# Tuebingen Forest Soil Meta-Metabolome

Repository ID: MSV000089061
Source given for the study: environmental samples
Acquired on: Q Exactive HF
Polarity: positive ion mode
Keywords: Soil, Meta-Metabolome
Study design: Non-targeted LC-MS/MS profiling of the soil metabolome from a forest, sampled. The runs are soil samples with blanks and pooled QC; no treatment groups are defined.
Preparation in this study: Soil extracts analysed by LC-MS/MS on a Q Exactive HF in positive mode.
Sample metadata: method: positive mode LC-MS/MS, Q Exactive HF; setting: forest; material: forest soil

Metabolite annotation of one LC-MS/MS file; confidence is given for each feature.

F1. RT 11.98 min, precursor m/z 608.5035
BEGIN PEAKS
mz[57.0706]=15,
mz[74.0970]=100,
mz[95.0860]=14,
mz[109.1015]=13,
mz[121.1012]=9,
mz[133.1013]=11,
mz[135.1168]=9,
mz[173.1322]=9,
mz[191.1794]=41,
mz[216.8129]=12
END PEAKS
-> Ion formula C40H66NO3+; adduct and structure open. Confidence 0.93.
Peak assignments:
- m/z 191.1794 C14H23+
- m/z 109.1015 C8H13+
- m/z 95.0860 C7H11+
- m/z 57.0706 C4H9+

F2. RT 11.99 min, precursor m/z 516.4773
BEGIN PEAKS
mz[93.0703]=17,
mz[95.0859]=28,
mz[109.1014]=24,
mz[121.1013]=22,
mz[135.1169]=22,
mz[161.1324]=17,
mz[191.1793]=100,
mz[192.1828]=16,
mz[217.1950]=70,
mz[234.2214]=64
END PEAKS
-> Ion formula probably C34H62NO2+. Confidence 0.71.
Peak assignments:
- m/z 234.2214 C16H28N+
- m/z 217.1950 C16H25+
- m/z 191.1793 C14H23+
- m/z 161.1324 C12H17+
- m/z 109.1014 C8H13+
- m/z 95.0859 C7H11+
- m/z 93.0703 C7H9+

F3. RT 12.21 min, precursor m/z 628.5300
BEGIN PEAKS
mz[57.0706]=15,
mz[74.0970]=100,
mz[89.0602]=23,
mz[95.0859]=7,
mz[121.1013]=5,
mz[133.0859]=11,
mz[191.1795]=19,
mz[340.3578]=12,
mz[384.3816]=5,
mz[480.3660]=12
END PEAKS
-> Ion formula C40H70NO4+; adduct and structure open. Confidence 1.00.
Peak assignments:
- m/z 340.3578 C22H46NO+
- m/z 191.1795 C14H23+
- m/z 95.0859 C7H11+
- m/z 57.0706 C4H9+

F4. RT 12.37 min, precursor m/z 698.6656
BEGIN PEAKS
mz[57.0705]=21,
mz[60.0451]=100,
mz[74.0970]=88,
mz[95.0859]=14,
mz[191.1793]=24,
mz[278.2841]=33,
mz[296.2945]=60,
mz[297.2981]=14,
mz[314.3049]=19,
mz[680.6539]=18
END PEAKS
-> Ion C43H88NO5+, likely [M+H]+ of C43H87NO5; structure open. Confidence 0.92.
Peak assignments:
- m/z 314.3049 C19H40NO2+
- m/z 296.2945 C19H38NO+
- m/z 278.2841 C19H36N+
- m/z 191.1793 C14H23+
- m/z 95.0859 C7H11+
- m/z 74.0970 C4H12N+
- m/z 60.0451 C2H6NO+
- m/z 57.0705 C4H9+

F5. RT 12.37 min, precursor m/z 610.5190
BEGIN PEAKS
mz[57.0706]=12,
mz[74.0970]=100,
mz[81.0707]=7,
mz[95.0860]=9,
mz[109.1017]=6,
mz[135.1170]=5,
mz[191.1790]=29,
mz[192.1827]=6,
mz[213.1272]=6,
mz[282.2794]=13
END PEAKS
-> Ion formula C40H68NO3+; adduct and structure open. Another ion of the same compound would help confirm this. Confidence 0.95.
Peak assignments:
- m/z 282.2794 C18H36NO+
- m/z 213.1272 C15H17O+
- m/z 191.1790 C14H23+
- m/z 109.1017 C8H13+
- m/z 95.0860 C7H11+
- m/z 81.0707 C6H9+
- m/z 74.0970 C4H12N+
- m/z 57.0706 C4H9+

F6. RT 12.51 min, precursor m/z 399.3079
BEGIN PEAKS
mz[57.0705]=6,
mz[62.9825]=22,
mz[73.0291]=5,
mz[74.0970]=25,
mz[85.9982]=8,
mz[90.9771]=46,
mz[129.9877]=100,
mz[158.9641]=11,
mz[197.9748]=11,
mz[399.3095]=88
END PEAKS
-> Unknown.

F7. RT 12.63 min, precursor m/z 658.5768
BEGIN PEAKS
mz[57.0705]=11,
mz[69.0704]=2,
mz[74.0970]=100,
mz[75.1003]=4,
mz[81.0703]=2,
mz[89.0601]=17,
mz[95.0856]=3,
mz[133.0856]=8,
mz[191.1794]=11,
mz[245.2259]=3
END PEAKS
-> Ion formula C42H76NO4+; adduct and structure open. Confidence 0.99.
Peak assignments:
- m/z 191.1794 C14H23+
- m/z 57.0705 C4H9+

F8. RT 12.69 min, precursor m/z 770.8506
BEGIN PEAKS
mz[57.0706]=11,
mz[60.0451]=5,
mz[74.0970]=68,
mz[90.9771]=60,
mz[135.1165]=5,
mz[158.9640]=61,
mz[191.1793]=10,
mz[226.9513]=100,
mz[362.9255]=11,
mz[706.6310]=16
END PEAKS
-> Unassigned.

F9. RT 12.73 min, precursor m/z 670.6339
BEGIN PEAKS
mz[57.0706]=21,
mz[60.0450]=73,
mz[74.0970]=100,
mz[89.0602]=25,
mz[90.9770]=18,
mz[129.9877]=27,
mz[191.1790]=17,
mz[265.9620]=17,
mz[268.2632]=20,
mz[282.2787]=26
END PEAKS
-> [M+H]+ of Cer 41:0;O4, C41H83NO5. Confidence 0.91.
Peak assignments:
- m/z 282.2787 C18H36NO+
- m/z 268.2632 C17H34NO+
- m/z 191.1790 C14H23+
- m/z 74.0970 C4H12N+
- m/z 60.0450 C2H6NO+
- m/z 57.0706 C4H9+

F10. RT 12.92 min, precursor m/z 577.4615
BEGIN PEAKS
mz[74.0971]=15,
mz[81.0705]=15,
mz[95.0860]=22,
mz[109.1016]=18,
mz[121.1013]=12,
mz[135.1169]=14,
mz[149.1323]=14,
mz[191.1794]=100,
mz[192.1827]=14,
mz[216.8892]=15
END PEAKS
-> Formula C39H60O3 ([M+H]+), rings plus double bonds: 10. No structure assigned.
Peak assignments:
- m/z 191.1794 C14H23+
- m/z 149.1323 C11H17+
- m/z 109.1016 C8H13+
- m/z 95.0860 C7H11+
- m/z 81.0705 C6H9+

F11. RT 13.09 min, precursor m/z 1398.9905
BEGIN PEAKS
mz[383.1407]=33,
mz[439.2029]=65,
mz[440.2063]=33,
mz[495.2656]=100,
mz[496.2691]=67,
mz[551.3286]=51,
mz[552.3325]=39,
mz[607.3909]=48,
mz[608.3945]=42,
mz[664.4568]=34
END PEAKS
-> Unassigned.

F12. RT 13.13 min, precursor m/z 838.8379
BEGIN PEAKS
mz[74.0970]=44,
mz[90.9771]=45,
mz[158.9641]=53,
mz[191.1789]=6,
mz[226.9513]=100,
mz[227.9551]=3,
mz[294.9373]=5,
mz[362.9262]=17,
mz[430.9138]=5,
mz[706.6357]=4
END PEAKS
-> No confident match or formula.

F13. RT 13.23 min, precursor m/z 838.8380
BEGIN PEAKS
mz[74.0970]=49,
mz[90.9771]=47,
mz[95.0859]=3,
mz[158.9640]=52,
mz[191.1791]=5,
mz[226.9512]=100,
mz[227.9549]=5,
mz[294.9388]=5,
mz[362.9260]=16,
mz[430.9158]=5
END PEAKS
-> No confident match or formula.

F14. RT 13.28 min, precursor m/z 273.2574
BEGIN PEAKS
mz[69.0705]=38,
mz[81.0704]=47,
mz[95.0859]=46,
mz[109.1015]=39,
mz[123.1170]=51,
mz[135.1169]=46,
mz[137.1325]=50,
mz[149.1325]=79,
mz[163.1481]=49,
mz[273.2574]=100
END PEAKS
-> Ion formula C20H33+; adduct and structure open. Confidence 1.00.
Peak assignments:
- m/z 273.2574 C20H33+ precursor
- m/z 163.1481 C12H19+
- m/z 149.1325 C11H17+
- m/z 137.1325 C10H17+
- m/z 109.1015 C8H13+
- m/z 95.0859 C7H11+
- m/z 81.0704 C6H9+
- m/z 69.0705 C5H9+

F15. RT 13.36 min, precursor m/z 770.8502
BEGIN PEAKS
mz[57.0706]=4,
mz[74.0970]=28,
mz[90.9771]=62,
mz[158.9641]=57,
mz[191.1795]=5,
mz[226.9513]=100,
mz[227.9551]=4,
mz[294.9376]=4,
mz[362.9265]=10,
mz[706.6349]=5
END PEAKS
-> No confident match or formula.

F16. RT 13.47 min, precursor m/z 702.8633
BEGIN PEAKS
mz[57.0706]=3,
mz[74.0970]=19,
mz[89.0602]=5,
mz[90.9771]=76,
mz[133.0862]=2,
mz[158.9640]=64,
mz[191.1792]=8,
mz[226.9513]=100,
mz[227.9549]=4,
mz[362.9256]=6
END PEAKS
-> No annotation.

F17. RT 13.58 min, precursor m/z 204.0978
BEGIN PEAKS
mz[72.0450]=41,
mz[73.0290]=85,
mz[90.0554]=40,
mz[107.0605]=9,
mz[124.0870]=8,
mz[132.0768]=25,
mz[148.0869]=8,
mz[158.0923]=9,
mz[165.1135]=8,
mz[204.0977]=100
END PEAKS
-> Ion formula probably C7H14N3O4+. Confidence 0.82.
Peak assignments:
- m/z 204.0977 C7H14N3O4+ precursor
- m/z 158.0923 C6H12N3O2+ loss of CH2O2
- m/z 132.0768 C4H10N3O2+ loss of C3H4O2
- m/z 124.0870 C6H10N3+ loss of CH4O4
- m/z 107.0605 C6H7N2+ loss of CH7NO4
- m/z 90.0554 C3H8NO2+
- m/z 73.0290 C3H5O2+
- m/z 72.0450 C3H6NO+

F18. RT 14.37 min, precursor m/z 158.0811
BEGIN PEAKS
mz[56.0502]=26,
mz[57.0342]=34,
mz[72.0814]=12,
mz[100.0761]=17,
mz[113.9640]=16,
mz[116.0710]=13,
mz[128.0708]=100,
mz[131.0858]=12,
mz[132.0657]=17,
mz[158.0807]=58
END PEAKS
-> Ion formula C7H12NO3+; adduct and structure open. Confidence 0.97.
Peak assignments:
- m/z 158.0807 C7H12NO3+ precursor
- m/z 132.0657 C5H10NO3+ loss of C2H2
- m/z 128.0708 C6H10NO2+ loss of CH2O
- m/z 116.0710 C5H10NO2+ loss of C2H2O
- m/z 100.0761 C5H10NO+ loss of C2H2O2
- m/z 72.0814 C4H10N+ loss of C3H2O3
- m/z 57.0342 C3H5O+
- m/z 56.0502 C3H6N+

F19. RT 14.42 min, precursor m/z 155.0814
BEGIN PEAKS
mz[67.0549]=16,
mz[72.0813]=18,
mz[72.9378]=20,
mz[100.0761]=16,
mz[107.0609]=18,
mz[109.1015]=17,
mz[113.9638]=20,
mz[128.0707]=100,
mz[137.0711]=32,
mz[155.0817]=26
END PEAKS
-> Ion C7H11N2O2+, likely [M+H]+ of C7H10N2O2; structure open. Confidence 0.77.
Peak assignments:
- m/z 155.0817 C7H11N2O2+ precursor
- m/z 137.0711 C7H9N2O+ loss of H2O
- m/z 128.0707 C6H10NO2+ loss of HCN
- m/z 107.0609 C6H7N2+ loss of CH4O2
- m/z 100.0761 C5H10NO+ loss of C2HNO
- m/z 72.0813 C4H10N+ loss of C3HNO2
- m/z 67.0549 C5H7+ loss of C2H4N2O2
